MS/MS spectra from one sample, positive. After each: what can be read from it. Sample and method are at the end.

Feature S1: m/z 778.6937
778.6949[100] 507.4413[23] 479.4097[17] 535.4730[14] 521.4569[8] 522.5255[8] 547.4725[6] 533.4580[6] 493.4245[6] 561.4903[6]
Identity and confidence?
Ion formula C48H92NO6+; adduct and structure open. Likely class: Glycerolipids. Confidence 1.00. It comes off at 9.7 min.
Peak formulas, by exact mass: 778.6949: precursor; 561.4903: C36H65O4+; 547.4725: C35H63O4+; 535.4730: C34H63O4+; 533.4580: C34H61O4+; 522.5255: C34H68NO2+; 521.4569: C33H61O4+; 507.4413: C32H59O4+; 493.4245: C31H57O4+; 479.4097: C30H55O4+

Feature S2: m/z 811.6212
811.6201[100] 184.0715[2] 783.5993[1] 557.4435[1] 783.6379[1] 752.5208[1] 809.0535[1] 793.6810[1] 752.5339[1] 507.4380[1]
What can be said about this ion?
No confident match or formula. It comes off at 9.8 min.

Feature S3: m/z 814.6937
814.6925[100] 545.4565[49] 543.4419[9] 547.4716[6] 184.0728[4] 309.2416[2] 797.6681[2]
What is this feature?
Level 3: TG 48:5 | C51H88O6 | [M+NH4]+. It comes off at 9.7 min.
Peak formulas, by exact mass: 814.6925: precursor; 547.4716: C35H63O4+; 545.4565: C35H61O4+; 543.4419: C35H59O4+

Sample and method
Sample origin: Homo sapiens
Sample metadata: dose: 200 uM; treatment: oleic acid; strain: Huh7 Lok cell line; medium: delipidated serum DMEM; material: cells; method: QTOF positive mode; genotype: GCKR P446L variant overexpression; time: 24 h
Study: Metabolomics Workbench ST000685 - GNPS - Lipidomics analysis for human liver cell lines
